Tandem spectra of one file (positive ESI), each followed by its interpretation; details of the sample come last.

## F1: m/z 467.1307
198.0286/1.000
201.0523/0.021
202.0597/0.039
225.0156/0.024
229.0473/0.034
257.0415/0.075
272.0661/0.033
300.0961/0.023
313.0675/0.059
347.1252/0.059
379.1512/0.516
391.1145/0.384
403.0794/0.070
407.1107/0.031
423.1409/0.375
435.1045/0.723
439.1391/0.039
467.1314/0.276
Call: C23H24NaO9+; most likely C23H24O9 as [M+Na]+. No structure assigned. Observed at 291 s.
Assigned peaks: 467.1314 C23H24NaO9+ precursor | 435.1045 C22H20NaO8+ (CH4O lost) | 423.1409 C22H24NaO7+ (CO2 lost) | 391.1145 C21H20NaO6+ (C2H4O3 lost) | 379.1512 C21H24NaO5+ (C2O4 lost) | 347.1252 C20H20NaO4+ | 257.0415 C12H10NaO5+ | 198.0286 C10H7NaO3+•

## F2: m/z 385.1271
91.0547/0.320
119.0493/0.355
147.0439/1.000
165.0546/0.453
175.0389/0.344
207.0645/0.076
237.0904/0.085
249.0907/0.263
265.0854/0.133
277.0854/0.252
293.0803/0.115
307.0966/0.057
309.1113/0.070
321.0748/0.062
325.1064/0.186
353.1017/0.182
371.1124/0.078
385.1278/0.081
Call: Ion formula C21H21O7+; adduct and structure open. Observed at 294 s.
Assigned peaks: 385.1278 C21H21O7+ precursor | 371.1124 C20H19O7+ (CH2 lost) | 353.1017 C20H17O6+ (CH4O lost) | 325.1064 C19H17O5+ (C2H4O2 lost) | 307.0966 C19H15O4+ (C2H6O3 lost) | 293.0803 C18H13O4+ (C3H8O3 lost) | 277.0854 C18H13O3+ | 265.0854 C17H13O3+ | 249.0907 C17H13O2+ | 237.0904 C16H13O2+ | 207.0645 C11H11O4+ | 175.0389 C10H7O3+ | 165.0546 C9H9O3+ | 147.0439 C9H7O2+ | 119.0493 C8H7O+ | 91.0547 C7H7+

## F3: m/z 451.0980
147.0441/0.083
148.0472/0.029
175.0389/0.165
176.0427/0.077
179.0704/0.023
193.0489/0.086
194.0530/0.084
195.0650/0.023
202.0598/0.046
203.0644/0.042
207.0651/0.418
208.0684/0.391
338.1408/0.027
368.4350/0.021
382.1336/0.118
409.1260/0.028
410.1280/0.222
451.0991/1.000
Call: No annotation. Observed at 298 s.

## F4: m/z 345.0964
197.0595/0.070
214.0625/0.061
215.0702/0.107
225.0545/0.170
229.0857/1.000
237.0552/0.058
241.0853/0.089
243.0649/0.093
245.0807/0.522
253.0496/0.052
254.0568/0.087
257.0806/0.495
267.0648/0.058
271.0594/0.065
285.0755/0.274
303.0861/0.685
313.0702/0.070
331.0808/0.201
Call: C18H17O7+; most likely C18H16O7 as [M+H]+. No structure assigned. Observed at 296 s.
Ranked candidates for C18H16O7 [M+H]+: Trypacidin, COC(=O)C1=CC(=O)C=C(OC)C12Oc1cc(C)cc(OC)c1C2=O, p=0.10 | COC(=O)C12Oc3cc(C)cc(O)c3C(=O)C1=CC=CC2OC(C)=O, p=0.05 | COC(=O)c1c(O)cc2c(c1C)Oc1cc(OC)cc(C)c1C(=O)O2 (in silico), p=0.03 | not listed, p=0.82
Assigned peaks: 331.0808 C17H15O7+ (CH2 lost) | 313.0702 C17H13O6+ (CH4O lost) | 303.0861 C16H15O6+ (C2H2O lost) | 285.0755 C16H13O5+ (C2H4O2 lost) | 271.0594 C15H11O5+ (C3H6O2 lost) | 267.0648 C16H11O4+ (C2H6O3 lost) | 257.0806 C15H13O4+ (C3H4O3 lost) | 253.0496 C15H9O4+ (C3H8O3 lost) | 245.0807 C14H13O4+ | 243.0649 C14H11O4+ | 241.0853 C15H13O3+ | 237.0552 C15H9O3+ | 229.0857 C14H13O3+ | 225.0545 C14H9O3+ | 215.0702 C13H11O3+ | 197.0595 C13H9O2+

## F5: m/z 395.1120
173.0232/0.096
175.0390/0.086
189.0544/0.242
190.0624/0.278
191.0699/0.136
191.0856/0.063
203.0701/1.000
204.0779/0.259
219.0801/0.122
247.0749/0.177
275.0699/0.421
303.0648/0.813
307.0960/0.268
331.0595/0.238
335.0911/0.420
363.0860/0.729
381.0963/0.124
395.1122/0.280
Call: Ion formula C22H19O7+; adduct and structure open. Observed at 291 s.
Assigned peaks: 395.1122 C22H19O7+ precursor | 381.0963 C21H17O7+ (CH2 lost) | 363.0860 C21H15O6+ (CH4O lost) | 335.0911 C20H15O5+ (C2H4O2 lost) | 331.0595 C20H11O5+ (C2H8O2 lost) | 307.0960 C19H15O4+ (C3H4O3 lost) | 303.0648 C19H11O4+ (C3H8O3 lost) | 275.0699 C18H11O3+ | 247.0749 C17H11O2+ | 219.0801 C16H11O+ | 204.0779 C12H12O3+• | 203.0701 C12H11O3+ | 191.0856 C15H11+ | 191.0699 C11H11O3+ | 190.0624 C11H10O3+• | 189.0544 C11H9O3+ | 175.0390 C10H7O3+

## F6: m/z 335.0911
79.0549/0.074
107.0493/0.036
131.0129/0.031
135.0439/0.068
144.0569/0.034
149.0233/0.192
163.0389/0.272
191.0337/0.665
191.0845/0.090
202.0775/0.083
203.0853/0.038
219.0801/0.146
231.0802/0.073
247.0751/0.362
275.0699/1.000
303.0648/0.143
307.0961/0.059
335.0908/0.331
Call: Ion formula C20H15O5+; adduct and structure open. Observed at 297 s.
Assigned peaks: 335.0908 C20H15O5+ precursor | 307.0961 C19H15O4+ (CO lost) | 303.0648 C19H11O4+ (CH4O lost) | 275.0699 C18H11O3+ (C2H4O2 lost) | 247.0751 C17H11O2+ (C3H4O3 lost) | 231.0802 C17H11O+ | 219.0801 C16H11O+ | 191.0337 C10H7O4+ | 163.0389 C9H7O3+ | 149.0233 C8H5O3+ | 135.0439 C8H7O2+ | 79.0549 C6H7+

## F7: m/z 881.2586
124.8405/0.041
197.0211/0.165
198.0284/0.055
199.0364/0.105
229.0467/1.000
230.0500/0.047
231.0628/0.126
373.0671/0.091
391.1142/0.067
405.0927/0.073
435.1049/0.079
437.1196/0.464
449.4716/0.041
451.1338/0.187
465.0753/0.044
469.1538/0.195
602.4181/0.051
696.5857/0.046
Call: Unassigned. Observed at 287 s.

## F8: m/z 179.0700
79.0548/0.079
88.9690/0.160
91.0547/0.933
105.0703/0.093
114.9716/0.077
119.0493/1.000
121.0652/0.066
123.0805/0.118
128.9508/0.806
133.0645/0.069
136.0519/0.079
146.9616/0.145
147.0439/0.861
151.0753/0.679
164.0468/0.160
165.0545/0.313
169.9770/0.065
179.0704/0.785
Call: Level 3: related to the [M+H-H2O]+ ion of IsoFerulic acid, COc1ccc(C=CC(=O)O)cc1O, with +H2 (+2.0157 Da). Ion formula C10H11O3+. The link is tentative. Observed at 290 s.
Assigned peaks: 179.0704 C10H11O3+ precursor | 165.0545 C9H9O3+ (CH2 lost) | 164.0468 C9H8O3+• | 151.0753 C9H11O2+ (CO lost) | 147.0439 C9H7O2+ (CH4O lost) | 133.0645 C9H9O+ (CH2O2 lost) | 123.0805 C8H11O+ (C2O2 lost) | 121.0652 C8H9O+ (C2H2O2 lost) | 119.0493 C8H7O+ (C2H4O2 lost) | 105.0703 C8H9+ (C2H2O3 lost) | 91.0547 C7H7+ (C3H4O3 lost) | 79.0548 C6H7+

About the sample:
Species: Stachytarpheta cayennensis
Instrument: Q Exactive
Preparation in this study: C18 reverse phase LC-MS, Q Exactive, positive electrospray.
Extract: methanol-water (4:1)
Latitude and longitude as deposited: 21.62 N, 158.01 W
Material: plant
Method: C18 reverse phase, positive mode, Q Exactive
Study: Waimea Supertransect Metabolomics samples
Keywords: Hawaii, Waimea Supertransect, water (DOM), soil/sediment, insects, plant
